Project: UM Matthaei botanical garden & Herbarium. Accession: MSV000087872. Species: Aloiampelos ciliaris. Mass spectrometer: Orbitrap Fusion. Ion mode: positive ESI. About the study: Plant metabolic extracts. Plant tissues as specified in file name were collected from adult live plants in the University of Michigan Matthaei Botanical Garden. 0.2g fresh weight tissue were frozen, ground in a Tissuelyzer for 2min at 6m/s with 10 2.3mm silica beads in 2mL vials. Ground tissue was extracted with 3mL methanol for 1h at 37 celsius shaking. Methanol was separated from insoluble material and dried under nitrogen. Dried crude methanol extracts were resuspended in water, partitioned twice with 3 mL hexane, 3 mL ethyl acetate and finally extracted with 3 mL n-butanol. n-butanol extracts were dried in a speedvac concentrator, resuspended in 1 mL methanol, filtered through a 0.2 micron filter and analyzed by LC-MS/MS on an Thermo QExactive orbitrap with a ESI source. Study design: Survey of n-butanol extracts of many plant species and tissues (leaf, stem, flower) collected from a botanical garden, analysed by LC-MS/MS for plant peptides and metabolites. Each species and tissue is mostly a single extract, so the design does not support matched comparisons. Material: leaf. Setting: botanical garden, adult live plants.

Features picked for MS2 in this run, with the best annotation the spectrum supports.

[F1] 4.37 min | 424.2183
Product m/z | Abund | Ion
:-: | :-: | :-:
107.0861 | 4 | 
163.1116 | 9 | C11H15O+
167.1070 | 4 | C10H15O2+
169.0859 | 48 | C9H13O3+
181.1222 | 16 | C11H17O2+
185.1174 | 5 | C10H17O3+
191.1067 | 9 | C12H15O2+
209.1171 | 14 | C12H17O3+
227.1277 | 100 | C12H19O4+
245.1385 | 3 | 
What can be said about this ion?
The ion is C18H34NO10+.

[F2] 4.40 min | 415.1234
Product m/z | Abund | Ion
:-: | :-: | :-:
85.0289 | 7 | C4H5O2+
97.0288 | 4 | C5H5O2+
127.0389 | 4 | C6H7O3+
207.0649 | 15 | C11H11O4+
235.0598 | 3 | C12H11O5+
236.0680 | 9 | 
253.0704 | 100 | C12H13O6+
336.3021 | 5 | 
348.6767 | 3 | 
415.1233 | 67 | C18H23O11+ precursor
What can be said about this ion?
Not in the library, but it fragments like Prim-O-glucosylcimifugin (COc1c2c(cc3oc(COC4OC(CO)C(O)C(O)C4O)cc(=O)c13)OC(C(C)(C)O)C2) offset by -54.0470 = -C4H6. 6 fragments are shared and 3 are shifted. Formula C18H22O11, [M+H]+. Treat the relationship as a lead only.

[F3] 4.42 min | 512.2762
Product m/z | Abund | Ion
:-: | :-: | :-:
72.0815 | 5 | C4H10N+
177.0545 | 54 | C10H9O3+
248.1275 | 12 | C14H18NO3+
265.1549 | 6 | C14H21N2O3+
307.1284 | 6 | C15H19N2O5+
319.2015 | 20 | C18H27N2O3+
336.2279 | 35 | C18H30N3O3+
350.1339 | 14 | C16H20N3O6+
362.2076 | 4 | C19H28N3O4+
512.2754 | 100 | C28H38N3O6+ precursor
Annotation?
Likely formula C28H37N3O6 ([M+H]+, ion C28H38N3O6+). Class: Cinnamic acids and derivatives.
Possible structures for C28H37N3O6 [M+H]+ (probability): COc1cc(C=CC(=O)NCCCCNCCCCNC(=O)C=Cc2ccc(O)c(OC)c2)ccc1O (in silico): 9%; COc1cc(C=CC(=O)NCCCCN(CCCCN)C(=O)C=Cc2ccc(O)c(OC)c2)ccc1O (in silico): 6%; none of these: 85%

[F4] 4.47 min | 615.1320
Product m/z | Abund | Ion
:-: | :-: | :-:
257.0632 | 22 | C9H14NaO7+
287.0741 | 14 | C10H16NaO8+
381.0591 | 10 | C18H14NaO8+
453.1726 | 11 | 
535.1211 | 15 | C26H24NaO11+ (CH4O4 lost)
553.1313 | 13 | C26H26NaO12+ (CH2O3 lost)
579.1107 | 6 | 
597.1223 | 28 | C27H26NaO14+ (H2O lost)
611.6969 | 5 | 
615.1327 | 100 | C27H28NaO15+ precursor
Identity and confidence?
The ion is C27H28NaO15+.
Possible structures for C27H28O15 [M+Na]+ (probability): CC(O)(CC(=O)O)CC(=O)OCC1OC(c2c(O)cc(O)c3c(=O)cc(-c4ccc(O)c(O)c4)oc23)C(O)C(O)C1O: 11%; none of these: 89%

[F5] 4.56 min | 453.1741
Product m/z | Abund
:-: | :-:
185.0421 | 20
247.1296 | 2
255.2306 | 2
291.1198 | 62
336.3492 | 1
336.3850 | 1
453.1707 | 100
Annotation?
Unassigned.

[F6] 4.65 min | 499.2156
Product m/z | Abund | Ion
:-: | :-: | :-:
283.0794 | 7 | C11H16NaO7+
285.0941 | 5 | C11H18NaO7+
287.0735 | 2 | 
329.0840 | 2 | 
345.0791 | 69 | C12H18NaO10+
347.0948 | 56 | C12H20NaO10+
437.2142 | 2 | 
499.2147 | 100 | C22H36NaO11+ precursor
What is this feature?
Likely formula C22H36O11 ([M+Na]+, ion C22H36NaO11+).
Possible structures for C22H36O11 [M+Na]+ (probability): C=CC(C)(CCC=C(C)CO)OC1OC(COC(=O)CC(C)(O)CC(=O)O)C(O)C(O)C1O (in silico): 14%; none of these: 86%

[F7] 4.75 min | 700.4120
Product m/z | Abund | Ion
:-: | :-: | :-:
121.1014 | 47 | C9H13+
123.1171 | 26 | C9H15+
135.1168 | 22 | C10H15+
166.0858 | 33 | C9H12NO2+
181.1218 | 34 | C11H17O2+
287.2378 | 26 | C20H31O+
305.2471 | 90 | C20H33O2+
323.2578 | 100 | C20H35O3+
341.1147 | 17 | 
506.1942 | 35 | 
What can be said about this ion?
The ion is C32H62NO15+. Class: Prenol lipids.

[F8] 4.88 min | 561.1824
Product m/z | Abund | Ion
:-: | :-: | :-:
85.0290 | 9 | C4H5O2+
127.0390 | 4 | 
145.0496 | 3 | 
191.0709 | 3 | 
220.0728 | 3 | 
237.0755 | 95 | C12H13O5+
399.1284 | 100 | C18H23O10+
What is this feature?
The ion is C24H33O15+.

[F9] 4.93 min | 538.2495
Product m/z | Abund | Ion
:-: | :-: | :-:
165.1276 | 5 | C11H17O+
193.1226 | 9 | C12H17O2+
207.1383 | 4 | C13H19O2+
217.1217 | 9 | C14H17O2+
229.1436 | 4 | C12H21O4+
235.1331 | 14 | C14H19O3+
253.1429 | 19 | C14H21O4+
309.1687 | 13 | C17H25O5+
327.1799 | 100 | C17H27O6+
503.2111 | 13 | C23H35O12+ (H2O + NH3 lost)
Identity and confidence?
Tentative composition C23H40NO13+. This ion alone may not settle the call.

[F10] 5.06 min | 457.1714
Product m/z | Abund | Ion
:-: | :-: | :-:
99.0443 | 10 | C5H7O2+
105.0701 | 12 | C8H9+
133.1011 | 30 | C10H13+
147.0800 | 19 | C10H11O+
161.0960 | 100 | C11H13O+
189.0907 | 32 | C12H13O2+
207.1017 | 11 | C12H15O3+
281.1386 | 73 | C15H21O5+
295.1800 | 13 | 
457.1704 | 9 | C21H29O11+ precursor
What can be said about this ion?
The ion is C21H29O11+.

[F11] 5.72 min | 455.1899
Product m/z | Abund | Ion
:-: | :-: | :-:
81.0706 | 4 | C6H9+
207.1355 | 5 | C11H20NaO2+
245.0634 | 9 | C8H14NaO7+
287.0373 | 7 | C9H12NaO9+
289.0529 | 49 | C9H14NaO9+
327.2884 | 4 | 
352.3780 | 3 | 
369.1856 | 6 | 
411.1978 | 39 | C19H32NaO8+ (CO2 lost)
455.1880 | 100 | C20H32NaO10+ precursor
What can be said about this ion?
Likely formula C20H32O10 ([M+Na]+, ion C20H32NaO10+).

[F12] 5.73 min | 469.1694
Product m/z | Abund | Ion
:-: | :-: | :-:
94.0642 | 2 | 
221.1145 | 30 | C11H18NaO3+
227.0517 | 3 | 
247.0071 | 2 | C6H8NaO9+
271.0420 | 7 | C9H12NaO8+
289.0539 | 5 | C9H14NaO9+
306.6685 | 2 | 
383.1676 | 13 | C17H28NaO8+ (C3H2O3 lost)
425.1783 | 48 | C19H30NaO9+ (CO2 lost)
469.1684 | 100 | C20H30NaO11+ precursor
Best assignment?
Likely formula C20H30O11 ([M+Na]+, ion C20H30NaO11+).

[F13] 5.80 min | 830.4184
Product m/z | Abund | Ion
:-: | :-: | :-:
69.0341 | 12 | C4H5O+
85.0287 | 17 | C4H5O2+
95.0496 | 33 | C6H7O+
97.0652 | 49 | C6H9O+
113.0600 | 100 | C6H9O2+
127.0389 | 8 | C6H7O3+
145.0492 | 28 | C6H9O4+
163.0600 | 13 | C6H11O5+
257.1021 | 11 | C12H17O6+
275.1116 | 13 | 
Identity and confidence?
Likely formula C40H60O17 ([M+NH4]+, ion C40H64NO17+). Class: Steroids and steroid derivatives.

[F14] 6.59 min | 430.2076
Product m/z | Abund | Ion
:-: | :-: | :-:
87.0084 | 14 | C3H3O3+
91.0548 | 24 | C7H7+
97.0290 | 11 | C5H5O2+
105.0186 | 100 | C3H5O4+
109.0289 | 18 | C6H5O2+
127.0390 | 36 | C6H7O3+
161.0809 | 43 | C7H13O4+
215.0925 | 6 | C10H15O5+
269.1024 | 7 | C13H17O6+
287.1131 | 10 | C13H19O7+
What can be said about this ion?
Likely formula C20H28O9 ([M+NH4]+, ion C20H32NO9+).
